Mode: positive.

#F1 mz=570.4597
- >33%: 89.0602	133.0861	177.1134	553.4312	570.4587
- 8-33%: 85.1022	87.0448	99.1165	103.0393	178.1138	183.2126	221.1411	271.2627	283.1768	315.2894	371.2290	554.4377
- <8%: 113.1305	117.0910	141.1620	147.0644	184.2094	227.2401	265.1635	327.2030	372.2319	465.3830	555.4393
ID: Fragment formulas: 553.4312 C29H61O9+, 371.2290 C16H35O9+, 271.2627 C17H35O2+, 133.0861 C6H13O3+, 103.0393 C4H7O3+, 89.0602 C4H9O2+. Likely formula C29H60O9 ([M+NH4]+, ion C29H64NO9+). Likely class: Organooxygen compounds. Estimated probability 0.95. Retention time: 5.4 min.
Structure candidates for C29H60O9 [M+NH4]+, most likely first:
  CCCCCCCCCCCCCOCCOCCOCCOCCOCCOCCOCCOCCO: 33%
  CC(C)CCCCCCCCCCOCCOCCOCCOCCOCCOCCOCCOCCO: 7%
  other: 60%

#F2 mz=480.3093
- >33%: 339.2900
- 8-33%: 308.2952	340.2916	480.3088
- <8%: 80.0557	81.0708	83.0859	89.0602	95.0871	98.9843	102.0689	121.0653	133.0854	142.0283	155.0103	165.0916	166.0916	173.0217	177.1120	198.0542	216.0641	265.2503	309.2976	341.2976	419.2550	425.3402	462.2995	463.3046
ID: Fragments are those of a lysophosphatidylethanolamine. Mass fits LPE 18:1, C23H46NO7P, as [M+H]+. Retention time: 4.6 min.

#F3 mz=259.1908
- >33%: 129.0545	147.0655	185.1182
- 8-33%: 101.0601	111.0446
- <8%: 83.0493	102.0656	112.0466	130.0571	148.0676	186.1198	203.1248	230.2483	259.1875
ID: Main product ions: 185.1182 C10H17O3+, 147.0655 C6H11O4+, 129.0545 C6H9O3+. dibutyladipate, C14H26O4, [M+H]+, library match (level 2). SMILES CCCCOC(=O)CCCCC(=O)OCCCC Isomers are not excluded. (Lipids and lipid-like molecules / Fatty Acyls). Retention time: 4.7 min.

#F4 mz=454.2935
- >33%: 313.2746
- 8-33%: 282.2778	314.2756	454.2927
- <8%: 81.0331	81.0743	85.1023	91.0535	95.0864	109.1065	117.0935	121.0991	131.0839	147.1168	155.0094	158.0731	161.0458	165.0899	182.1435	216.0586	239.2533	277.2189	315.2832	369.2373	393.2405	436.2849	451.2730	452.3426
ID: Fragments: 393.2405 C19H38O6P+, 313.2746 C19H37O3+, 282.2778 C18H36NO+, 155.0094 C3H8O5P+. LPE 16:0, C21H44NO7P, [M+H]+; lysophosphatidylethanolamine by its class-specific fragments. The spectrum gives chain length, not branching or attachment site. Retention time: 4.5 min.

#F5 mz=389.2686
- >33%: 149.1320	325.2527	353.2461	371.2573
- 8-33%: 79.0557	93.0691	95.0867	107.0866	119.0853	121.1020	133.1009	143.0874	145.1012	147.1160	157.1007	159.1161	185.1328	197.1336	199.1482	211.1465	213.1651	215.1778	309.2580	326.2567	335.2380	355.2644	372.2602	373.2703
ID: Main product ions: 371.2573 C24H35O3+, 325.2527 C23H33O+. Composition C24H37O4+; not identified further. Likely class: Steroids and steroid derivatives. Estimated probability 1.00. Retention time: 3.7 min.

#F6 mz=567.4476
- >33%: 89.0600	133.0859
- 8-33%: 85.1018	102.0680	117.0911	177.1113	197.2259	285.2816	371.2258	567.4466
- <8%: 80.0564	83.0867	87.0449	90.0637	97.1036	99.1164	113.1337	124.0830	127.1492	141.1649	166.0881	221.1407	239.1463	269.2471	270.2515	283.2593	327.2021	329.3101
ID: Main product ions: 177.1113 C8H17O4+, 133.0859 C6H13O3+, 89.0600 C4H9O2+, 85.1018 C6H13+. Likely formula C30H62O9 ([M+H]+, ion C30H63O9+). Likely class: Organooxygen compounds. Estimated probability 0.93. Retention time: 5.7 min.
Structure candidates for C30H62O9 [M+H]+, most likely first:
  CCCCCCCCCCCCCCOCCOCCOCCOCCOCCOCCOCCOCCO: 49%
  other: 51%

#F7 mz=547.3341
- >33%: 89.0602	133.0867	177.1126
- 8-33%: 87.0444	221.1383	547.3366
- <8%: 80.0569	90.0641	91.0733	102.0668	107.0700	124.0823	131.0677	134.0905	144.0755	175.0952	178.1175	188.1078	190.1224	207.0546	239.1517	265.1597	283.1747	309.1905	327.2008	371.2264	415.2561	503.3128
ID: Peaks explained: 221.1383 C10H21O5+, 177.1126 C8H17O4+, 133.0867 C6H13O3+, 89.0602 C4H9O2+, 87.0444 C4H7O2+. Composition C24H51O13+; not identified further. Likely class: Organooxygen compounds. Estimated probability 0.99. Retention time: 2.5 min.

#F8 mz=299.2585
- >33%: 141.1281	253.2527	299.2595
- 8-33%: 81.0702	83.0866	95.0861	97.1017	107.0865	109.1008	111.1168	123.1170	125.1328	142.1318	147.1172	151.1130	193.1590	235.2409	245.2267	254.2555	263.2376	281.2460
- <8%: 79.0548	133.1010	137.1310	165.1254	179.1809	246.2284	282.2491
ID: Assigned ions: 253.2527 C17H33O+, 141.1281 C9H17O+. Composition C18H35O3+; not identified further. Likely class: Fatty Acyls. Estimated probability 1.00. Retention time: 5.3 min.

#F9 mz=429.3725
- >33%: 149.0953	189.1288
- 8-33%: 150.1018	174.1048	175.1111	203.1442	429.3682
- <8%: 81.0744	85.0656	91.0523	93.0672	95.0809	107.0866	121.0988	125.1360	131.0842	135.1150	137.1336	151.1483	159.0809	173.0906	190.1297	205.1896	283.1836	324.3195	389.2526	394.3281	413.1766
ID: Peaks explained: 203.1442 C14H19O+, 175.1111 C12H15O+, 159.0809 C11H11O+, 149.0953 C10H13O+. Composition C29H49O2+; not identified further. Estimated probability 0.92. Retention time: 4.5 min.

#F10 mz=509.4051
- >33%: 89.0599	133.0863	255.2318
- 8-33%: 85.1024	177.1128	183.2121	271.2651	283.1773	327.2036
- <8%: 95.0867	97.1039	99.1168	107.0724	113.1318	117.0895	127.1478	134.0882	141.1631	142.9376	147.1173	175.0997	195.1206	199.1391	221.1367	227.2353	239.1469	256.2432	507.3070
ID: Fragment formulas: 255.2318 C16H31O2+, 113.1318 C8H17+, 99.1168 C7H15+. Likely formula C27H56O8 ([M+H]+, ion C27H57O8+). Likely class: Organooxygen compounds. Estimated probability 0.95. Retention time: 5.4 min.
Structure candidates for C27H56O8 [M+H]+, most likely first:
  CCCCCCCCCCCCCOCCOCCOCCOCCOCCOCCOCCO: 13%
  CC(C)CCCCCCCCCCOCCOCCOCCOCCOCCOCCOCCO: 9%
  other: 78%

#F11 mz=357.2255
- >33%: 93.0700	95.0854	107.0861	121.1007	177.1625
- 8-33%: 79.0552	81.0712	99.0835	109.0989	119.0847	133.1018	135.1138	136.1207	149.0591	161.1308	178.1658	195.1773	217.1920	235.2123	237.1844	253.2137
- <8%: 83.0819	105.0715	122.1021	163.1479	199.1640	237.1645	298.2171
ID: Fragments: 177.1625 C13H21+, 121.1007 C9H13+, 107.0861 C8H11+, 93.0700 C7H9+. Likely formula C19H32O6 ([M+H]+, ion C19H33O6+). Estimated probability 0.94. Retention time: 4.1 min.

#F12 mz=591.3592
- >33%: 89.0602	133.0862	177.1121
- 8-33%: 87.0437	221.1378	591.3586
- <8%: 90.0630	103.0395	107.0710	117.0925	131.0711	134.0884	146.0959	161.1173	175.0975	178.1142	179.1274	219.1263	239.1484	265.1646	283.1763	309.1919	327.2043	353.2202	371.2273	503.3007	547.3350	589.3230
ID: Level 2: HO-PEG13-OH | C26H54O14 | [M+H]+ | OCCOCCOCCOCCOCCOCCOCCOCCOCCOCCOCCOCCOCCO. Retention time: 2.6 min.

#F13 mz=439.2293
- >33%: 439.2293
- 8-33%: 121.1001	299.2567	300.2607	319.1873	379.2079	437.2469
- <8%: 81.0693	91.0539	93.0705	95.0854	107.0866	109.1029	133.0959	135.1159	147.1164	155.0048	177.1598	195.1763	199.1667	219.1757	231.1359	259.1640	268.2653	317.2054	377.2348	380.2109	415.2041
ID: Likely formula C21H36O8 ([M+Na]+, ion C21H36NaO8+). Estimated probability 0.96. Retention time: 4.1 min.

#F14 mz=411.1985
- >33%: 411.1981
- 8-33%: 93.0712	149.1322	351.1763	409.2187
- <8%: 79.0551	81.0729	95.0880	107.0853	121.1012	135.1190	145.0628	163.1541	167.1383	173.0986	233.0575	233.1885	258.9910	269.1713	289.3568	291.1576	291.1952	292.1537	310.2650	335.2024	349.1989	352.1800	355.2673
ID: Peaks explained: 351.1763 C17H28NaO6+, 149.1322 C11H17+, 79.0551 C6H7+. Likely formula C19H32O8 ([M+Na]+, ion C19H32NaO8+). Likely class: Carboxylic acids and derivatives. Estimated probability 0.94. Retention time: 3.7 min.

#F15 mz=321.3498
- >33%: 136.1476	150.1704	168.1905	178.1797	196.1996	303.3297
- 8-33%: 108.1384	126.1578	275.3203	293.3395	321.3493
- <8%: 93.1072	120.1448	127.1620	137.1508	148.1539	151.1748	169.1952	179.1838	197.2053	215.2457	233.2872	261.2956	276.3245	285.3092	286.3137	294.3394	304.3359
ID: Unknown. Retention time: 2.8 min.

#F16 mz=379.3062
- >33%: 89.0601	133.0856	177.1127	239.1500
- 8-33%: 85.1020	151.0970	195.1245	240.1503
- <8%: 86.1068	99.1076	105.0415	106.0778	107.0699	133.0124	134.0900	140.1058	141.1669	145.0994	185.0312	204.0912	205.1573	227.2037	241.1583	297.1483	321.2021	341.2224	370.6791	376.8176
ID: Fragments: 239.1500 C10H23O6+, 177.1127 C8H17O4+, 151.0970 C6H15O4+, 133.0856 C6H13O3+, 89.0601 C4H9O2+, 85.1020 C6H13+. Likely formula C20H42O6 ([M+H]+, ion C20H43O6+). Likely class: Organooxygen compounds. Estimated probability 0.96. Retention time: 4.3 min.
Structure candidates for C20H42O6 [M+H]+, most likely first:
  2-[2-[2-[2-(2-decoxyethoxy)ethoxy]ethoxy]ethoxy]ethanol, CCCCCCCCCCOCCOCCOCCOCCOCCO: 43%
  CCCCCCCCC(C)OCCOCCOCCOCCOCCO: 17%
  CCCCCCC(C)CCOCCOCCOCCOCCOCCO: 4%
  other: 36%

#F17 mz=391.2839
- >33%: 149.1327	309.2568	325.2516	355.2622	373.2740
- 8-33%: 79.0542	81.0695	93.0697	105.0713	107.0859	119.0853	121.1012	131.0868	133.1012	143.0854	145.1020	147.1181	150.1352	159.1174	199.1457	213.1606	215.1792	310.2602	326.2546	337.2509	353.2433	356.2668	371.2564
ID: Neutral losses: H4O2 (two waters) to 355.2622. Level 3: C24H38O4 | [M+H]+ | 12-Ketolithocholic acid or isomer | CC(CCC(=O)O)C1CCC2C3CCC4CC(O)CCC4(C)C3CC(=O)C12C. Class: Steroids and steroid derivatives. Retention time: 3.7 min.

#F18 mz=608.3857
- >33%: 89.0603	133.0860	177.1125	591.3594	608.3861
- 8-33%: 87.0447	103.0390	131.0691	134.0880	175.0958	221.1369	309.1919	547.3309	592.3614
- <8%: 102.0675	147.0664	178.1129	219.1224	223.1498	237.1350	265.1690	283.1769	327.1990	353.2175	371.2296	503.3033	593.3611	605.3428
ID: Assigned ions: 133.0860 C6H13O3+, 89.0603 C4H9O2+. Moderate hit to HO-PEG13-OH, OCCOCCOCCOCCOCCOCCOCCOCCOCCOCCOCCOCCOCCO; C26H54O14 as [M+NH4]+. The formula is firmer than the structure. Retention time: 2.6 min.

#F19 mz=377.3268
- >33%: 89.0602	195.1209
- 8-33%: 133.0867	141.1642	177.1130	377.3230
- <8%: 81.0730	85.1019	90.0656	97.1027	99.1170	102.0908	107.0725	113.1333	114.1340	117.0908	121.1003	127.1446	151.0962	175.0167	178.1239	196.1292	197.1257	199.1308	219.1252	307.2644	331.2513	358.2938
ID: Assigned ions: 151.0962 C6H15O4+, 141.1642 C10H21+, 113.1333 C8H17+. Likely formula C21H44O5 ([M+H]+, ion C21H45O5+). Likely class: Organooxygen compounds. Estimated probability 0.97. Retention time: 5.6 min.
Structure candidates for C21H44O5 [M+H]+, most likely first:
  2-[2-[2-(2-tridecoxyethoxy)ethoxy]ethoxy]ethanol, CCCCCCCCCCCCCOCCOCCOCCOCCO: 43%
  2-[2-[2-[2-(11-methyldodecoxy)ethoxy]ethoxy]ethoxy]ethanol, CC(C)CCCCCCCCCCOCCOCCOCCOCCO: 5%
  other: 52%

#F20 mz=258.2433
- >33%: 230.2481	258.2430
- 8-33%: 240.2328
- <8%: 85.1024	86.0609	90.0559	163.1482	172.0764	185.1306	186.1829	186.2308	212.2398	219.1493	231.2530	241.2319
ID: Main product ions: 240.2328 C15H30NO+, 230.2481 C14H32NO+, 90.0559 C3H8NO2+. Likely formula C15H31NO2 ([M+H]+, ion C15H32NO2+). Estimated probability 0.94. Retention time: 4.5 min.

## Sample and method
Source: Homo sapiens
Instrument: maXis
Sample metadata: extract: 90% ethanol; material: feces (swab extract); method: RP C18 LC-MS/MS positive, maXis qTOF
Data set: AMG 500 antibiotics 09222016
